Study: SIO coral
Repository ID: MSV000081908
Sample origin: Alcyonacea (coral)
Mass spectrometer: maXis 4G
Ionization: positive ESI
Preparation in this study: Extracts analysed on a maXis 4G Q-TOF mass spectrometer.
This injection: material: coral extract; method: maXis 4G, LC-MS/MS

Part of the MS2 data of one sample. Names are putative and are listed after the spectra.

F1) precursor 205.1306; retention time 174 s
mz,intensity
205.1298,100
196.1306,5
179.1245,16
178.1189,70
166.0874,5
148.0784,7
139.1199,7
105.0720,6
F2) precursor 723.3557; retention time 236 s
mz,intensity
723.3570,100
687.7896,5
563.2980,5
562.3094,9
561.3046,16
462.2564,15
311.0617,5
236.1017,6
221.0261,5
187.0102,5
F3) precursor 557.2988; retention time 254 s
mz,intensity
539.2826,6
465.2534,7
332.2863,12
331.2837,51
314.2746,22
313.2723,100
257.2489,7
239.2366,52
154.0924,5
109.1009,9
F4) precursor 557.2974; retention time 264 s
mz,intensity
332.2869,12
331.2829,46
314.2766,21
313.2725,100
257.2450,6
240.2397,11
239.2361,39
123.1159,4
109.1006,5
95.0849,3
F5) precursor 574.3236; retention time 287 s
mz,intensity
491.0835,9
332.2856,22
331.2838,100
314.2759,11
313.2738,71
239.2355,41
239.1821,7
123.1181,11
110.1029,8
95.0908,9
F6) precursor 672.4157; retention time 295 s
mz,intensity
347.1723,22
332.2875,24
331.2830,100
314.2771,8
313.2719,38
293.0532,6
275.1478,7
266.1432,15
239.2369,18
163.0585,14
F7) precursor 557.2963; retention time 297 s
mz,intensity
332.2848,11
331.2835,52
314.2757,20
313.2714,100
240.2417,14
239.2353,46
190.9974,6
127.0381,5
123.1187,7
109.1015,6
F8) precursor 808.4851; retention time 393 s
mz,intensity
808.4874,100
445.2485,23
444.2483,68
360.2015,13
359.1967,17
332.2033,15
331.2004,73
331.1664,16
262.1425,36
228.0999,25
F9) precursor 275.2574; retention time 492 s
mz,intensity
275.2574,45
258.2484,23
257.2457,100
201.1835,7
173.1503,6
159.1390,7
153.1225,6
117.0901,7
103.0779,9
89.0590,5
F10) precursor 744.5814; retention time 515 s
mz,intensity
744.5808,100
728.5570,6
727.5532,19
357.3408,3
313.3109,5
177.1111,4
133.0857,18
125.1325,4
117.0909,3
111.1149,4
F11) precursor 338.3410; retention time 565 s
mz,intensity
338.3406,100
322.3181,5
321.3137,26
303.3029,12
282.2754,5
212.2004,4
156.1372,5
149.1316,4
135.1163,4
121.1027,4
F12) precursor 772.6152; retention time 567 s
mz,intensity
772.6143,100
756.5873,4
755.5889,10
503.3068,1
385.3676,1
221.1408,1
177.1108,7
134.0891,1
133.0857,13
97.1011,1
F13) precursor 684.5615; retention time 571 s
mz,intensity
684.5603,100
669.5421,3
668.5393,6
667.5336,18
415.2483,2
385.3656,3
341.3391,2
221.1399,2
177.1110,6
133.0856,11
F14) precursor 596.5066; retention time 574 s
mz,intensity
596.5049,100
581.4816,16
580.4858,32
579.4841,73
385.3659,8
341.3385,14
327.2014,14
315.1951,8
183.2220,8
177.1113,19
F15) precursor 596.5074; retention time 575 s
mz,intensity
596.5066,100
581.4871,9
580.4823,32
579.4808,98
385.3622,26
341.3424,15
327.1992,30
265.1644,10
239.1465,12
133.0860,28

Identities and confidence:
F1 (205.1306): Ion formula C10H18N2NaO+; adduct and structure open.
Fragment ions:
  205.1298 C10H18N2NaO+ precursor
  178.1189 C9H17NNaO+
  139.1199 C6H16N2Na+
F2 (723.3557): Best formula C40H44F2N8O3 as [M+H]+; not identified further.
Fragment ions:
  723.3570 C40H45F2N8O3+ precursor
  236.1017 C11H14N3O3+
F3 (557.2988): C25H49O11S+; most likely C25H48O11S as [M+H]+. No structure assigned. Class: Glycerolipids. Estimated probability 0.98.
Fragment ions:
  331.2837 C19H39O4+
  313.2723 C19H37O3+
  239.2366 C16H31O+
  109.1009 C8H13+
F4 (557.2974): C25H49O11S+; most likely C25H48O11S as [M+H]+. No structure assigned. Class: Glycerolipids. Estimated probability 0.99.
Fragment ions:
  331.2829 C19H39O4+
  313.2725 C19H37O3+
  239.2361 C16H31O+
  109.1006 C8H13+
F5 (574.3236): C25H52NO11S+; most likely C25H48O11S as [M+NH4]+. No structure assigned. Class: Glycerolipids.
Fragment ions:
  331.2838 C19H39O4+
  313.2738 C19H37O3+
  239.2355 C16H31O+
  239.1821 C15H27S+
F6 (672.4157): Ion formula C31H62NO14+; adduct and structure open. Class: Glycerolipids.
Fragment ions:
  347.1723 C19H25NO5+•
  331.2830 C19H39O4+
  313.2719 C19H37O3+
  275.1478 C13H23O6+
  239.2369 C16H31O+
F7 (557.2963): C25H49O11S+; most likely C25H48O11S as [M+H]+. No structure assigned. Class: Glycerolipids. Estimated probability 0.98.
Fragment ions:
  331.2835 C19H39O4+
  313.2714 C19H37O3+
  239.2353 C16H31O+
  127.0381 C6H7O3+
  109.1015 C8H13+
F8 (808.4851): C44H66N5O9+; most likely C44H65N5O9 as [M+H]+. No structure assigned. Class: Peptidomimetics.
Candidates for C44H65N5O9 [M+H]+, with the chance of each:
  Viequeamide b, C#CCCCC1OC(=O)C(C(C)C)NC(=O)C(C)N(C)C(=O)C2CCCN2C(=O)C(Cc2ccccc2)OC(=O)C(C(C)C)N(C)C(=O)C(C(C)C)NC(=O)C1(C)C, p=12%
  something else, p=88%
Fragment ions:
  445.2485 C28H33N2O3+
  444.2483 C24H34N3O5+
  359.1967 C20H27N2O4+
  331.2004 C19H27N2O3+
  331.1664 C21H21N3O+•
  262.1425 C15H20NO3+
  228.0999 C12H12N4O+•
F9 (275.2574): Ion formula C16H35O3+; adduct and structure open. This ion alone may not settle the call.
Fragment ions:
  275.2574 C16H35O3+ precursor
  257.2457 C16H33O2+
  201.1835 C12H25O2+
  117.0901 C6H13O2+
F10 (744.5814): C38H82NO12+; most likely C38H78O12 as [M+NH4]+. No structure assigned. Class: Organooxygen compounds.
Candidates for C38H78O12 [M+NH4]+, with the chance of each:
  CCCCCCCCCCCCCCCCOCCOCCOCCOCCOCCOCCOCCOCCOCCOCCOCCO, p=49%
  something else, p=51%
Fragment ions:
  744.5808 C38H82NO12+ precursor
  727.5532 C38H79O12+
  177.1111 C8H17O4+
  133.0857 C6H13O3+
  125.1325 C9H17+
  117.0909 C6H13O2+
F11 (338.3410): C22H44NO+; most likely C22H43NO as [M+H]+. No structure assigned. Class: Fatty Acyls.
Fragment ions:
  338.3406 C22H44NO+ precursor
  321.3137 C22H41O+
  303.3029 C22H39+
  212.2004 C13H26NO+
  156.1372 C9H18NO+
  149.1316 C11H17+
  135.1163 C10H15+
F12 (772.6152): C40H86NO12+; most likely C40H82O12 as [M+NH4]+. No structure assigned. Class: Organooxygen compounds.
Candidates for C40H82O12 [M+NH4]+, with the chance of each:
  CCCCCCCCCCCCCCCCCCOCCOCCOCCOCCOCCOCCOCCOCCOCCOCCOCCO, p=45%
  something else, p=55%
Fragment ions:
  772.6143 C40H86NO12+ precursor
  755.5889 C40H83O12+
  503.3068 C22H47O12+
  385.3676 C24H49O3+
  221.1408 C13H19NO2+•
  177.1108 C8H17O4+
  133.0857 C6H13O3+
  97.1011 C7H13+
F13 (684.5615): C36H78NO10+; most likely C36H74O10 as [M+NH4]+. No structure assigned. Class: Organooxygen compounds. Estimated probability 0.95.
Candidates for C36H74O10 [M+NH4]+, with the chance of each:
  CCCCCCCCCCCCCCCCCCOCCOCCOCCOCCOCCOCCOCCOCCOCCO, p=50%
  something else, p=50%
Fragment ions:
  684.5603 C36H78NO10+ precursor
  667.5336 C36H75O10+
  341.3391 C22H45O2+
F14 (596.5066): C32H70NO8+; most likely C32H66O8 as [M+NH4]+. No structure assigned. Class: Organooxygen compounds. Estimated probability 0.94.
Candidates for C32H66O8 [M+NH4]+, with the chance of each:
  CCCCCCCCCCCCCCCCCCOCCOCCOCCOCCOCCOCCOCCO, p=46%
  something else, p=54%
Fragment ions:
  596.5049 C32H70NO8+ precursor
  579.4841 C32H67O8+
  327.2014 C14H31O8+
F15 (596.5074): C32H70NO8+; most likely C32H66O8 as [M+NH4]+. No structure assigned. Class: Organooxygen compounds.
Candidates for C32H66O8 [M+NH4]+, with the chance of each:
  CCCCCCCCCCCCCCCCCCOCCOCCOCCOCCOCCOCCOCCO, p=46%
  something else, p=54%
Fragment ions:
  596.5066 C32H70NO8+ precursor
  579.4808 C32H67O8+
  327.1992 C14H31O8+
  265.1644 C12H25O6+
